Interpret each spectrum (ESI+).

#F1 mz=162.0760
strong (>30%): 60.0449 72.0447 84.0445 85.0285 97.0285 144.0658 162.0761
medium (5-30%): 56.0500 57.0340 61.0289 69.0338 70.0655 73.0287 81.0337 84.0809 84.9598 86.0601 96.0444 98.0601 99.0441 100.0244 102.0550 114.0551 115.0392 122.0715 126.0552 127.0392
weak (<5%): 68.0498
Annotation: The ion is C6H12NO4+. Retention 0.2 min.
Peak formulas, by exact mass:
- m/z 56.0500 C3H6N+
- m/z 57.0340 C3H5O+
- m/z 60.0449 C2H6NO+
- m/z 61.0289 C2H5O2+
- m/z 68.0498 C4H6N+ (C2H6O4 lost)
- m/z 69.0338 C4H5O+ (C2H7NO3 lost)
- m/z 70.0655 C4H8N+ (C2H4O4 lost)
- m/z 72.0447 C3H6NO+ (C3H6O3 lost)
- m/z 73.0287 C3H5O2+ (C3H7NO2 lost)
- m/z 81.0337 C5H5O+ (CH7NO3 lost)
- m/z 84.0445 C4H6NO+ (C2H6O3 lost)
- m/z 84.0809 C5H10N+ (CH2O4 lost)
- m/z 85.0285 C4H5O2+ (C2H7NO2 lost)
- m/z 86.0601 C4H8NO+ (C2H4O3 lost)
- m/z 96.0444 C5H6NO+ (CH6O3 lost)
- m/z 97.0285 C5H5O2+ (CH7NO2 lost)
- m/z 98.0601 C5H8NO+ (CH2O2 + H2O lost)
- m/z 99.0441 C5H7O2+ (CH5NO2 lost)
- m/z 102.0550 C4H8NO2+ (C2H4O2 lost)
- m/z 114.0551 C5H8NO2+ (CH4O2 lost)
- m/z 115.0392 C5H7O3+ (CH5NO lost)
- m/z 126.0552 C6H8NO2+ (2 H2O lost)
- m/z 127.0392 C6H7O3+ (H2O + NH3 lost)
- m/z 144.0658 C6H10NO3+ (H2O lost)
- m/z 162.0761 C6H12NO4+ (precursor)

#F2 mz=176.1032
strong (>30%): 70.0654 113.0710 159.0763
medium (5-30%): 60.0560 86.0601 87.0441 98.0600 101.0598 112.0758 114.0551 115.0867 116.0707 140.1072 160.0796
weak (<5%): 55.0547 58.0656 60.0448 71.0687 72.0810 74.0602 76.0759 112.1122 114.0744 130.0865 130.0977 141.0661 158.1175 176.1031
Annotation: Citrulline, C6H13N3O3, [M+H]+, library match (level 2). SMILES NC(=O)NCCCC(N)C(=O)O. Retention 0.3 min.
Peak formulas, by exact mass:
- m/z 70.0654 C4H8N+
- m/z 86.0601 C4H8NO+ (C2H6N2O2 lost)
- m/z 113.0710 C5H9N2O+ (CH5NO2 lost)
- m/z 114.0551 C5H8NO2+ (CH6N2O lost)
- m/z 115.0867 C5H11N2O+ (CH3NO2 lost)
- m/z 116.0707 C5H10NO2+ (CH4N2O lost)
- m/z 130.0977 C5H12N3O+ (CH2O2 lost)
- m/z 141.0661 C6H9N2O2+ (H2O + NH3 lost)
- m/z 159.0763 C6H11N2O3+ (NH3 lost)
- m/z 176.1031 C6H14N3O3+ (precursor)

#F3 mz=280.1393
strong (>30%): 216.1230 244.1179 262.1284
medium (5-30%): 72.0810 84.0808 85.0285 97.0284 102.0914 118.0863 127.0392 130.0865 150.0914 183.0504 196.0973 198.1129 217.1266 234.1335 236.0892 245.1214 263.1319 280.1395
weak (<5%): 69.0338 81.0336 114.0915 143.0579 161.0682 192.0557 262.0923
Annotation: C11H22NO7+; most likely C11H21NO7 as [M+H]+. No structure assigned. Likely class: Carboxylic acids and derivatives. Retention 0.3 min.
Structure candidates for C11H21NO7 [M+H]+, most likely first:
- N-(1-deoxy-fructopyranos-1-yl)-valine betaine, CC(C)C(NCC1(O)OCC(O)C(O)C1O)C(=O)O: 16%
- N-(1-Deoxy-1-fructosyl)valine, CC(C)C(NCC1(O)OC(CO)C(O)C1O)C(=O)O: 13%
- CC(C)C(NCC(=O)C(O)C(O)C(O)CO)C(=O)O: 11%
- something else: 60%
Peak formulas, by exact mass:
- m/z 69.0338 C4H5O+
- m/z 72.0810 C4H10N+
- m/z 84.0808 C5H10N+
- m/z 85.0285 C4H5O2+
- m/z 97.0284 C5H5O2+
- m/z 102.0914 C5H12NO+
- m/z 118.0863 C5H12NO2+
- m/z 127.0392 C6H7O3+
- m/z 130.0865 C6H12NO2+
- m/z 150.0914 C9H12NO+
- m/z 183.0504 C5H11O7+ (C6H11N lost)
- m/z 196.0973 C10H14NO3+ (CH8O4 lost)
- m/z 198.1129 C10H16NO3+ (CH6O4 lost)
- m/z 216.1230 C10H18NO4+ (CH2O2 + H2O lost)
- m/z 234.1335 C10H20NO5+ (CH2O2 lost)
- m/z 244.1179 C11H18NO5+ (2 H2O lost)
- m/z 262.1284 C11H20NO6+ (H2O lost)
- m/z 280.1395 C11H22NO7+ (precursor)

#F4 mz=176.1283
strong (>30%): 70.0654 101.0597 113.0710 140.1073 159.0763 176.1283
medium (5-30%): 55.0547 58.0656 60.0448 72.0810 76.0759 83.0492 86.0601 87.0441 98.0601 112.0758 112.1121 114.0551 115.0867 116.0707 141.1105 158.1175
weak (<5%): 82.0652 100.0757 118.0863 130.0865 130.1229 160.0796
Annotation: C8H18NO3+; most likely C8H17NO3 as [M+H]+. No structure assigned. Retention 0.3 min.
Structure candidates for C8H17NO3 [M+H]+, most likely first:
- 5-(2-hydroxypropylamino)pentanoic acid, CC(O)CNCCCCC(=O)O: 33%
- 5-(1-hydroxypropan-2-ylamino)pentanoic acid, CC(CO)NCCCCC(=O)O: 6%
- something else: 61%
Peak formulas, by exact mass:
- m/z 55.0547 C4H7+
- m/z 58.0656 C3H8N+
- m/z 60.0448 C2H6NO+
- m/z 70.0654 C4H8N+
- m/z 72.0810 C4H10N+
- m/z 76.0759 C3H10NO+
- m/z 82.0652 C5H8N+ (C3H10O3 lost)
- m/z 83.0492 C5H7O+ (C3H11NO2 lost)
- m/z 86.0601 C4H8NO+ (C4H10O2 lost)
- m/z 87.0441 C4H7O2+ (C4H11NO lost)
- m/z 98.0601 C5H8NO+ (C3H10O2 lost)
- m/z 100.0757 C5H10NO+ (C3H8O2 lost)
- m/z 101.0597 C5H9O2+ (C3H9NO lost)
- m/z 112.0758 C6H10NO+ (C2H8O2 lost)
- m/z 112.1121 C7H14N+ (CH2O2 + H2O lost)
- m/z 114.0551 C5H8NO2+ (C3H10O lost)
- m/z 116.0707 C5H10NO2+ (C3H8O lost)
- m/z 118.0863 C5H12NO2+ (C3H6O lost)
- m/z 130.0865 C6H12NO2+ (C2H6O lost)
- m/z 130.1229 C7H16NO+ (CH2O2 lost)
- m/z 140.1073 C8H14NO+ (2 H2O lost)
- m/z 158.1175 C8H16NO2+ (H2O lost)
- m/z 176.1283 C8H18NO3+ (precursor)

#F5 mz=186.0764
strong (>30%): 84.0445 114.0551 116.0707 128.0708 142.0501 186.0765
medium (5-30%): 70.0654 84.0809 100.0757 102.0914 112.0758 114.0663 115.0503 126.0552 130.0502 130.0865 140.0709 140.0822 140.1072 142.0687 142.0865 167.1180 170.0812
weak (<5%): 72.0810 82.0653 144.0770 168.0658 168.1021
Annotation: Ion formula probably C8H12NO4+. Retention 0.3 min.
Peak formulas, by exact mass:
- m/z 70.0654 C4H8N+
- m/z 72.0810 C4H10N+
- m/z 82.0653 C5H8N+
- m/z 84.0445 C4H6NO+
- m/z 84.0809 C5H10N+
- m/z 100.0757 C5H10NO+ (C3H2O3 lost)
- m/z 102.0914 C5H12NO+ (C3O3 lost)
- m/z 112.0758 C6H10NO+ (C2H2O3 lost)
- m/z 114.0551 C5H8NO2+ (C3H4O2 lost)
- m/z 116.0707 C5H10NO2+ (C3H2O2 lost)
- m/z 126.0552 C6H8NO2+ (C2H4O2 lost)
- m/z 128.0708 C6H10NO2+ (C2H2O2 lost)
- m/z 130.0502 C5H8NO3+ (C3H4O lost)
- m/z 130.0865 C6H12NO2+ (C2O2 lost)
- m/z 140.0709 C7H10NO2+ (CH2O2 lost)
- m/z 142.0501 C6H8NO3+ (C2H4O lost)
- m/z 142.0865 C7H12NO2+ (CO2 lost)
- m/z 168.0658 C8H10NO3+ (H2O lost)
- m/z 186.0765 C8H12NO4+ (precursor)

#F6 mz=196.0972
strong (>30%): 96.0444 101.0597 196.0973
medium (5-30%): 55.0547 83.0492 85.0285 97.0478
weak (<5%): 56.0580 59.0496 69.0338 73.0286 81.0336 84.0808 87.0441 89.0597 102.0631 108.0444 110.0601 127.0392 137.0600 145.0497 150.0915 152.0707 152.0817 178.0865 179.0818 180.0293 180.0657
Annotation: The ion is C10H14NO3+. Retention 0.3 min.
Structure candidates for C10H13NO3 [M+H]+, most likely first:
- 5-(4-oxo-1-pyridinyl)pentanoic acid, O=C(O)CCCCn1ccc(=O)cc1: 14%
- O=C([O-])CCCC[n+]1cccc(O)c1 (in silico): 3%
- something else: 83%
Peak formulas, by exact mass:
- m/z 55.0547 C4H7+
- m/z 59.0496 C3H7O+
- m/z 81.0336 C5H5O+
- m/z 83.0492 C5H7O+
- m/z 85.0285 C4H5O2+
- m/z 96.0444 C5H6NO+
- m/z 101.0597 C5H9O2+ (C5H5NO lost)
- m/z 196.0973 C10H14NO3+ (precursor)

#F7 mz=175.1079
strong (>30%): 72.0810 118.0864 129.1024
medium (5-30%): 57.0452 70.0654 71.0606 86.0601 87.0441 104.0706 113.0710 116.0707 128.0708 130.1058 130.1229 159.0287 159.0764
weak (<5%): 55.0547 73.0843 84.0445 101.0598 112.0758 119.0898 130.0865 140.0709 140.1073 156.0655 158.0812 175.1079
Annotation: Tentative: Gly-Val (C7H14N2O3, [M+H]+), CC(C)C(NC(=O)CN)C(=O)O, or a close isomer. Class: Organic acids and derivatives / Carboxylic acids and derivatives. Retention 0.4 min.
Peak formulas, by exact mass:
- m/z 55.0547 C4H7+
- m/z 70.0654 C4H8N+
- m/z 72.0810 C4H10N+
- m/z 84.0445 C4H6NO+ (C3H9NO2 lost)
- m/z 87.0441 C4H7O2+ (C3H8N2O lost)
- m/z 104.0706 C4H10NO2+ (C3H5NO lost)
- m/z 113.0710 C5H9N2O+ (C2H6O2 lost)
- m/z 116.0707 C5H10NO2+ (C2H5NO lost)
- m/z 118.0864 C5H12NO2+ (C2H3NO lost)
- m/z 128.0708 C6H10NO2+ (CH5NO lost)
- m/z 129.1024 C6H13N2O+ (CH2O2 lost)
- m/z 130.0865 C6H12NO2+ (CH3NO lost)
- m/z 159.0764 C6H11N2O3+ (CH4 lost)
- m/z 175.1079 C7H15N2O3+ (precursor)

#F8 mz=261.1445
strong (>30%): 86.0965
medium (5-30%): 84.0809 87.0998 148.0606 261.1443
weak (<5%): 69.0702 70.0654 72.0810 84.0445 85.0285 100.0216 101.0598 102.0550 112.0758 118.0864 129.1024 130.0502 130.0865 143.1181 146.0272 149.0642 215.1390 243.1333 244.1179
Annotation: [M+H]+ of Leu-Glu (C11H20N2O5); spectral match. CC(C)CC(N)C(=O)NC(CCC(=O)O)C(=O)O Stereochemistry is not determined. Retention 0.4 min.
Peak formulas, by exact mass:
- m/z 69.0702 C5H9+
- m/z 70.0654 C4H8N+
- m/z 72.0810 C4H10N+
- m/z 84.0445 C4H6NO+
- m/z 84.0809 C5H10N+
- m/z 85.0285 C4H5O2+
- m/z 86.0965 C5H12N+
- m/z 102.0550 C4H8NO2+
- m/z 118.0864 C5H12NO2+
- m/z 129.1024 C6H13N2O+
- m/z 130.0502 C5H8NO3+
- m/z 130.0865 C6H12NO2+
- m/z 143.1181 C7H15N2O+
- m/z 148.0606 C5H10NO4+
- m/z 215.1390 C10H19N2O3+ (CH2O2 lost)
- m/z 243.1333 C11H19N2O4+ (H2O lost)
- m/z 261.1443 C11H21N2O5+ (precursor)

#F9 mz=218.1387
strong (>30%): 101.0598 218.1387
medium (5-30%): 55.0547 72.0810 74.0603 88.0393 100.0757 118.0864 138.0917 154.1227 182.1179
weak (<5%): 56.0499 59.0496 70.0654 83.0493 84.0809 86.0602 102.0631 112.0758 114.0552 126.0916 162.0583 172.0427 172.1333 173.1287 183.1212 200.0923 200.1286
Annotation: The ion is C10H20NO4+. Retention 0.4 min.
Peak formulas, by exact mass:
- m/z 55.0547 C4H7+
- m/z 56.0499 C3H6N+
- m/z 72.0810 C4H10N+
- m/z 74.0603 C3H8NO+
- m/z 83.0493 C5H7O+
- m/z 84.0809 C5H10N+
- m/z 88.0393 C3H6NO2+
- m/z 100.0757 C5H10NO+
- m/z 101.0598 C5H9O2+
- m/z 112.0758 C6H10NO+
- m/z 114.0552 C5H8NO2+
- m/z 118.0864 C5H12NO2+
- m/z 126.0916 C7H12NO+ (C3H8O3 lost)
- m/z 138.0917 C8H12NO+ (C2H8O3 lost)
- m/z 154.1227 C9H16NO+ (CH2O2 + H2O lost)
- m/z 172.1333 C9H18NO2+ (CH2O2 lost)
- m/z 182.1179 C10H16NO2+ (2 H2O lost)
- m/z 200.1286 C10H18NO3+ (H2O lost)
- m/z 218.1387 C10H20NO4+ (precursor)

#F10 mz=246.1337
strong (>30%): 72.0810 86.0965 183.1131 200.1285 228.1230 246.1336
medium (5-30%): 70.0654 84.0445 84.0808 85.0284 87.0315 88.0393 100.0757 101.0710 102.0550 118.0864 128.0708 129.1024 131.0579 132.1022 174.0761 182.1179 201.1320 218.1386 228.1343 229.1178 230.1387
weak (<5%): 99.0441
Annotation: The ion is C11H20NO5+. Likely class: Carboxylic acids and derivatives. Retention 0.4 min.
Peak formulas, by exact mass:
- m/z 70.0654 C4H8N+
- m/z 72.0810 C4H10N+
- m/z 84.0445 C4H6NO+
- m/z 84.0808 C5H10N+
- m/z 85.0284 C4H5O2+
- m/z 86.0965 C5H12N+
- m/z 88.0393 C3H6NO2+
- m/z 99.0441 C5H7O2+
- m/z 100.0757 C5H10NO+
- m/z 102.0550 C4H8NO2+
- m/z 118.0864 C5H12NO2+
- m/z 128.0708 C6H10NO2+
- m/z 132.1022 C6H14NO2+
- m/z 174.0761 C7H12NO4+ (C4H8O lost)
- m/z 182.1179 C10H16NO2+ (CH2O2 + H2O lost)
- m/z 200.1285 C10H18NO3+ (CH2O2 lost)
- m/z 218.1386 C10H20NO4+ (CO lost)
- m/z 228.1230 C11H18NO4+ (H2O lost)
- m/z 246.1336 C11H20NO5+ (precursor)

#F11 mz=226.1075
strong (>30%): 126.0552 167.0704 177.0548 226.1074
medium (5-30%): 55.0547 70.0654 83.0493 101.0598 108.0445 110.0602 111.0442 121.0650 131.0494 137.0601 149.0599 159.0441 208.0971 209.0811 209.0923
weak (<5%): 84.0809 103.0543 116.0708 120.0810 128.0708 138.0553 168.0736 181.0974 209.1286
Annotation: The ion is C11H16NO4+. Retention 0.4 min.
Peak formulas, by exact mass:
- m/z 55.0547 C4H7+
- m/z 70.0654 C4H8N+
- m/z 83.0493 C5H7O+
- m/z 101.0598 C5H9O2+
- m/z 103.0543 C8H7+
- m/z 108.0445 C6H6NO+
- m/z 110.0602 C6H8NO+
- m/z 111.0442 C6H7O2+
- m/z 116.0708 C5H10NO2+
- m/z 120.0810 C8H10N+
- m/z 121.0650 C8H9O+
- m/z 126.0552 C6H8NO2+
- m/z 131.0494 C9H7O+ (C2H9NO3 lost)
- m/z 137.0601 C8H9O2+ (C3H7NO2 lost)
- m/z 149.0599 C9H9O2+ (C2H7NO2 lost)
- m/z 159.0441 C10H7O2+ (CH9NO2 lost)
- m/z 167.0704 C9H11O3+ (C2H5NO lost)
- m/z 177.0548 C10H9O3+ (CH7NO lost)
- m/z 208.0971 C11H14NO3+ (H2O lost)
- m/z 209.0811 C11H13O4+ (NH3 lost)
- m/z 226.1074 C11H16NO4+ (precursor)

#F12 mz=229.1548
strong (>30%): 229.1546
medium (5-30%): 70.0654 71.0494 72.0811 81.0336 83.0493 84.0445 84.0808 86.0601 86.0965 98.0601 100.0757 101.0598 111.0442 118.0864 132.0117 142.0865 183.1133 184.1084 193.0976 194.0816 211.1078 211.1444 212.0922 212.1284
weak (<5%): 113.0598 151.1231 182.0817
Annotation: C11H21N2O3+; most likely C11H20N2O3 as [M+H]+. No structure assigned. Retention 0.4 min.
Peak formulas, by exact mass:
- m/z 70.0654 C4H8N+
- m/z 71.0494 C4H7O+
- m/z 72.0811 C4H10N+
- m/z 81.0336 C5H5O+
- m/z 83.0493 C5H7O+
- m/z 84.0445 C4H6NO+
- m/z 84.0808 C5H10N+
- m/z 86.0601 C4H8NO+
- m/z 86.0965 C5H12N+
- m/z 98.0601 C5H8NO+
- m/z 100.0757 C5H10NO+
- m/z 101.0598 C5H9O2+
- m/z 111.0442 C6H7O2+
- m/z 113.0598 C6H9O2+
- m/z 118.0864 C5H12NO2+
- m/z 142.0865 C7H12NO2+ (C4H9NO lost)
- m/z 151.1231 C9H15N2+ (C2H6O3 lost)
- m/z 183.1133 C9H15N2O2+ (C2H6O lost)
- m/z 211.1444 C11H19N2O2+ (H2O lost)
- m/z 212.1284 C11H18NO3+ (NH3 lost)
- m/z 229.1546 C11H21N2O3+ (precursor)

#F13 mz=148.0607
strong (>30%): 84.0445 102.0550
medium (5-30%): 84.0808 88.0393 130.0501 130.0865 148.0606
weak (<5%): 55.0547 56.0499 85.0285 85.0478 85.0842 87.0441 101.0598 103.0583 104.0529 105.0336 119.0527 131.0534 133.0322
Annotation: [M+H]+, C5H9NO4, NC(CCC(=O)O)C(=O)O, glutamic acid [level 2]. Belongs to Organic acids and derivatives / Carboxylic acids and derivatives. Co-elutes with F8, which gives this ion as a fragment: possibly formed in the source. Retention 0.4 min.
Peak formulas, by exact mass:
- m/z 56.0499 C3H6N+ (C2H4O4 lost)
- m/z 84.0445 C4H6NO+ (CH2O2 + H2O lost)
- m/z 85.0285 C4H5O2+ (CH5NO2 lost)
- m/z 102.0550 C4H8NO2+ (CH2O2 lost)
- m/z 130.0501 C5H8NO3+ (H2O lost)
- m/z 148.0606 C5H10NO4+ (precursor)

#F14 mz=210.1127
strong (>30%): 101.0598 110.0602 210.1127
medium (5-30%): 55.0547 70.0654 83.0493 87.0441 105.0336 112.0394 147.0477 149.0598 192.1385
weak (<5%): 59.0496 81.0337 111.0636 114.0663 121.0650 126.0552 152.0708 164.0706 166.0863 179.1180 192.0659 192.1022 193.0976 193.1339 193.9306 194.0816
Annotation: The ion is C11H16NO3+. Retention 0.5 min.
Structure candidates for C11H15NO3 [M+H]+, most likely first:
- 5-(4-methyl-2-oxo-1-pyridinyl)pentanoic acid, Cc1ccn(CCCCC(=O)O)c(=O)c1: 6%
- 5-(3-methyl-2-oxo-1-pyridinyl)pentanoic acid, Cc1cccn(CCCCC(=O)O)c1=O: 4%
- something else: 90%
Peak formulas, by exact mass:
- m/z 55.0547 C4H7+
- m/z 59.0496 C3H7O+
- m/z 70.0654 C4H8N+
- m/z 83.0493 C5H7O+
- m/z 87.0441 C4H7O2+
- m/z 101.0598 C5H9O2+
- m/z 105.0336 C7H5O+
- m/z 110.0602 C6H8NO+
- m/z 112.0394 C5H6NO2+ (C6H10O lost)
- m/z 121.0650 C8H9O+ (C3H7NO2 lost)
- m/z 126.0552 C6H8NO2+ (C5H8O lost)
- m/z 149.0598 C9H9O2+ (C2H7NO lost)
- m/z 152.0708 C8H10NO2+ (C3H6O lost)
- m/z 164.0706 C9H10NO2+ (C2H6O lost)
- m/z 166.0863 C9H12NO2+ (C2H4O lost)
- m/z 192.1022 C11H14NO2+ (H2O lost)
- m/z 194.0816 C10H12NO3+ (CH4 lost)
- m/z 210.1127 C11H16NO3+ (precursor)

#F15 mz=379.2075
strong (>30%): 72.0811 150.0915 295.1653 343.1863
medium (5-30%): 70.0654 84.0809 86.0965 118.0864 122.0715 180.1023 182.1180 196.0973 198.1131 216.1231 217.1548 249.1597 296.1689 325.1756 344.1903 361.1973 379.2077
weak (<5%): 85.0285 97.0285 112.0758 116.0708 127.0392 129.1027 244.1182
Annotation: C16H31N2O8+; most likely C16H30N2O8 as [M+H]+. No structure assigned. Retention 0.5 min.
Structure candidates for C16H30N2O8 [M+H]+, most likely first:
- CC(C)C(NC(=O)C(NCC(=O)C(O)C(O)C(O)CO)C(C)C)C(=O)O (in silico): 12%
- CC(C)C(NC(=O)C(NCC1(O)OC(CO)C(O)C1O)C(C)C)C(=O)O (in silico): 4%
- something else: 84%
Peak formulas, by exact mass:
- m/z 70.0654 C4H8N+
- m/z 72.0811 C4H10N+
- m/z 84.0809 C5H10N+
- m/z 86.0965 C5H12N+
- m/z 97.0285 C5H5O2+
- m/z 118.0864 C5H12NO2+
- m/z 150.0915 C9H12NO+
- m/z 180.1023 C10H14NO2+
- m/z 182.1180 C10H16NO2+
- m/z 196.0973 C10H14NO3+
- m/z 198.1131 C10H16NO3+
- m/z 216.1231 C10H18NO4+
- m/z 217.1548 C10H21N2O3+
- m/z 244.1182 C11H18NO5+
- m/z 249.1597 C14H21N2O2+
- m/z 295.1653 C15H23N2O4+ (CH8O4 lost)
- m/z 325.1756 C16H25N2O5+ (3 H2O lost)
- m/z 343.1863 C16H27N2O6+ (2 H2O lost)
- m/z 361.1973 C16H29N2O7+ (H2O lost)
- m/z 379.2077 C16H31N2O8+ (precursor)

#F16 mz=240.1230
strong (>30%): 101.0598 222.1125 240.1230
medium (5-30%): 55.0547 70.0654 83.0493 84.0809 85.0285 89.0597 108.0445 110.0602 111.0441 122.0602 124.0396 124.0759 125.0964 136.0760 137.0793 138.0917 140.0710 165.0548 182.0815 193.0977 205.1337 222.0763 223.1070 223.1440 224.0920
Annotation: The ion is C12H18NO4+. Retention 0.5 min.
Peak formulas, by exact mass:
- m/z 55.0547 C4H7+
- m/z 70.0654 C4H8N+
- m/z 83.0493 C5H7O+
- m/z 84.0809 C5H10N+
- m/z 85.0285 C4H5O2+
- m/z 89.0597 C4H9O2+
- m/z 101.0598 C5H9O2+
- m/z 108.0445 C6H6NO+
- m/z 110.0602 C6H8NO+
- m/z 111.0441 C6H7O2+
- m/z 122.0602 C7H8NO+
- m/z 124.0396 C6H6NO2+
- m/z 124.0759 C7H10NO+
- m/z 125.0964 C8H13O+
- m/z 136.0760 C8H10NO+
- m/z 138.0917 C8H12NO+
- m/z 140.0710 C7H10NO2+
- m/z 165.0548 C9H9O3+ (C3H9NO lost)
- m/z 182.0815 C9H12NO3+ (C3H6O lost)
- m/z 222.1125 C12H16NO3+ (H2O lost)
- m/z 224.0920 C11H14NO4+ (CH4 lost)
- m/z 240.1230 C12H18NO4+ (precursor)

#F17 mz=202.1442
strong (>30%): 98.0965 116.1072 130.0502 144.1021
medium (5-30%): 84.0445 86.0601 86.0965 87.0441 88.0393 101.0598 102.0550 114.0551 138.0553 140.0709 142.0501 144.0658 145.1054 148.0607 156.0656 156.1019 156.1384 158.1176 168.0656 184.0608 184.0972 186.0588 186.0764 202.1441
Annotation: C10H20NO3+; most likely C10H19NO3 as [M+H]+. No structure assigned. Retention 0.5 min.
Structure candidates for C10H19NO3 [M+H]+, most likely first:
- CCC(C)C(NCCC(C)=O)C(=O)O (in silico): 5%
- CC(=O)CC(C)NC(C(=O)O)C(C)C: 5%
- CC(=O)CCNC(CC(C)C)C(=O)O (in silico): 4%
- something else: 86%
Peak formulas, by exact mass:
- m/z 84.0445 C4H6NO+
- m/z 86.0601 C4H8NO+
- m/z 86.0965 C5H12N+
- m/z 87.0441 C4H7O2+
- m/z 88.0393 C3H6NO2+
- m/z 98.0965 C6H12N+
- m/z 101.0598 C5H9O2+
- m/z 102.0550 C4H8NO2+
- m/z 114.0551 C5H8NO2+ (C5H12O lost)
- m/z 116.1072 C6H14NO+ (C4H6O2 lost)
- m/z 130.0502 C5H8NO3+ (C5H12 lost)
- m/z 140.0709 C7H10NO2+ (C3H10O lost)
- m/z 144.0658 C6H10NO3+ (C4H10 lost)
- m/z 144.1021 C7H14NO2+ (C3H6O lost)
- m/z 156.1019 C8H14NO2+ (C2H6O lost)
- m/z 156.1384 C9H18NO+ (CH2O2 lost)
- m/z 158.1176 C8H16NO2+ (C2H4O lost)
- m/z 202.1441 C10H20NO3+ (precursor)

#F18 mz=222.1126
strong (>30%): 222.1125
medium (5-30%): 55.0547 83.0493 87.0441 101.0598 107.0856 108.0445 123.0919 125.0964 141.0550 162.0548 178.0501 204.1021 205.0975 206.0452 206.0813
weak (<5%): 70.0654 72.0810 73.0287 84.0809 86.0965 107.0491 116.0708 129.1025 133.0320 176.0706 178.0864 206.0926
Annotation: The ion is C12H16NO3+. Retention 0.5 min.
Peak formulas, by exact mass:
- m/z 55.0547 C4H7+
- m/z 70.0654 C4H8N+
- m/z 72.0810 C4H10N+
- m/z 73.0287 C3H5O2+
- m/z 83.0493 C5H7O+
- m/z 84.0809 C5H10N+
- m/z 86.0965 C5H12N+
- m/z 87.0441 C4H7O2+
- m/z 101.0598 C5H9O2+
- m/z 107.0491 C7H7O+
- m/z 107.0856 C8H11+
- m/z 108.0445 C6H6NO+
- m/z 116.0708 C5H10NO2+
- m/z 125.0964 C8H13O+ (C4H3NO2 lost)
- m/z 141.0550 C7H9O3+ (C5H7N lost)
- m/z 162.0548 C9H8NO2+ (C3H8O lost)
- m/z 176.0706 C10H10NO2+ (C2H6O lost)
- m/z 178.0501 C9H8NO3+ (C3H8 lost)
- m/z 178.0864 C10H12NO2+ (C2H4O lost)
- m/z 204.1021 C12H14NO2+ (H2O lost)
- m/z 206.0813 C11H12NO3+ (CH4 lost)
- m/z 222.1125 C12H16NO3+ (precursor)

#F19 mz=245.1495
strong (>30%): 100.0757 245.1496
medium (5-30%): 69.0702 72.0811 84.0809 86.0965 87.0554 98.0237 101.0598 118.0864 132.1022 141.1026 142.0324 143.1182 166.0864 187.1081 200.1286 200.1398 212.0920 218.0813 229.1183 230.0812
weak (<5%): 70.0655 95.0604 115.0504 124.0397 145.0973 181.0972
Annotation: The ion is C11H21N2O4+. Likely class: Carboxylic acids and derivatives. Retention 0.5 min.
Peak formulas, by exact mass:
- m/z 69.0702 C5H9+
- m/z 70.0655 C4H8N+
- m/z 72.0811 C4H10N+
- m/z 84.0809 C5H10N+
- m/z 86.0965 C5H12N+
- m/z 87.0554 C3H7N2O+
- m/z 95.0604 C5H7N2+
- m/z 98.0237 C4H4NO2+
- m/z 100.0757 C5H10NO+
- m/z 101.0598 C5H9O2+
- m/z 115.0504 C4H7N2O2+
- m/z 118.0864 C5H12NO2+
- m/z 124.0397 C6H6NO2+
- m/z 132.1022 C6H14NO2+
- m/z 141.1026 C7H13N2O+
- m/z 143.1182 C7H15N2O+
- m/z 145.0973 C6H13N2O2+
- m/z 166.0864 C9H12NO2+ (C2H9NO2 lost)
- m/z 181.0972 C9H13N2O2+ (C2H8O2 lost)
- m/z 187.1081 C8H15N2O3+ (C3H6O lost)
- m/z 200.1286 C10H18NO3+ (CH3NO lost)
- m/z 229.1183 C10H17N2O4+ (CH4 lost)
- m/z 245.1496 C11H21N2O4+ (precursor)

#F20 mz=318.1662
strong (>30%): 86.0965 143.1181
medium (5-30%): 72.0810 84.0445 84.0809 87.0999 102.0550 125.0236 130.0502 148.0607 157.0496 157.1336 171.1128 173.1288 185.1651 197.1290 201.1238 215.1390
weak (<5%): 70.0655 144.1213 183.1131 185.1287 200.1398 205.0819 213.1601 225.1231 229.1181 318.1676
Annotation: C13H24N3O6+; most likely C13H23N3O6 as [M+H]+. No structure assigned. Retention 0.5 min.
Peak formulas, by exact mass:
- m/z 70.0655 C4H8N+
- m/z 72.0810 C4H10N+
- m/z 84.0445 C4H6NO+
- m/z 84.0809 C5H10N+
- m/z 86.0965 C5H12N+
- m/z 102.0550 C4H8NO2+
- m/z 125.0236 C6H5O3+
- m/z 130.0502 C5H8NO3+
- m/z 143.1181 C7H15N2O+
- m/z 148.0607 C5H10NO4+
- m/z 157.0496 C7H9O4+
- m/z 157.1336 C8H17N2O+
- m/z 171.1128 C8H15N2O2+
- m/z 173.1288 C8H17N2O2+
- m/z 183.1131 C9H15N2O2+
- m/z 185.1287 C9H17N2O2+
- m/z 185.1651 C10H21N2O+
- m/z 197.1290 C10H17N2O2+
- m/z 200.1398 C9H18N3O2+
- m/z 201.1238 C9H17N2O3+
- m/z 205.0819 C7H13N2O5+
- m/z 213.1601 C11H21N2O2+
- m/z 215.1390 C10H19N2O3+
- m/z 225.1231 C11H17N2O3+ (C2H7NO3 lost)
- m/z 229.1181 C10H17N2O4+ (C3H7NO2 lost)
- m/z 318.1676 C13H24N3O6+ (precursor)

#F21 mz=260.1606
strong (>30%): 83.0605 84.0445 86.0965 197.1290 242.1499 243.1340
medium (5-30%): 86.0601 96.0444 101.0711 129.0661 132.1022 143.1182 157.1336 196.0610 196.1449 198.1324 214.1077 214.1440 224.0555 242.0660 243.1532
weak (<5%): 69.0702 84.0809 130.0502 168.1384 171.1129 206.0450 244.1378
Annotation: C11H22N3O4+; most likely C11H21N3O4 as [M+H]+. No structure assigned. Retention 0.5 min.
Structure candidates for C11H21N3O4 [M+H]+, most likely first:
- Gln-Ile, CCC(C)C(NC(=O)C(N)CCC(N)=O)C(=O)O: 10%
- Gln-Leu, CC(C)CC(NC(=O)C(N)CCC(N)=O)C(=O)O: 6%
- something else: 84%
Peak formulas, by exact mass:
- m/z 83.0605 C4H7N2+
- m/z 84.0445 C4H6NO+
- m/z 84.0809 C5H10N+
- m/z 86.0601 C4H8NO+
- m/z 86.0965 C5H12N+
- m/z 96.0444 C5H6NO+
- m/z 101.0711 C4H9N2O+
- m/z 129.0661 C5H9N2O2+
- m/z 130.0502 C5H8NO3+
- m/z 132.1022 C6H14NO2+
- m/z 143.1182 C7H15N2O+
- m/z 157.1336 C8H17N2O+
- m/z 171.1129 C8H15N2O2+ (C3H7NO2 lost)
- m/z 196.1449 C10H18N3O+ (CH2O2 + H2O lost)
- m/z 197.1290 C10H17N2O2+ (CH5NO2 lost)
- m/z 214.1077 C10H16NO4+ (CH6N2 lost)
- m/z 242.1499 C11H20N3O3+ (H2O lost)
- m/z 243.1340 C11H19N2O4+ (NH3 lost)

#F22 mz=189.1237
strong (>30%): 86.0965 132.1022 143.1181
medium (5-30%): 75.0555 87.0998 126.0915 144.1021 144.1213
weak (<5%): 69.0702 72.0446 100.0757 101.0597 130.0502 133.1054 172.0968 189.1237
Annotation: The ion is C8H17N2O3+. Likely class: Carboxylic acids and derivatives. Retention 0.6 min.
Peak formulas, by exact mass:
- m/z 69.0702 C5H9+
- m/z 75.0555 C2H7N2O+
- m/z 86.0965 C5H12N+
- m/z 126.0915 C7H12NO+ (CH5NO2 lost)
- m/z 132.1022 C6H14NO2+ (C2H3NO lost)
- m/z 143.1181 C7H15N2O+ (CH2O2 lost)
- m/z 144.1021 C7H14NO2+ (CH3NO lost)
- m/z 189.1237 C8H17N2O3+ (precursor)

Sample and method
Sample origin: Homo sapiens
Mass spectrometer: Q Exactive
Study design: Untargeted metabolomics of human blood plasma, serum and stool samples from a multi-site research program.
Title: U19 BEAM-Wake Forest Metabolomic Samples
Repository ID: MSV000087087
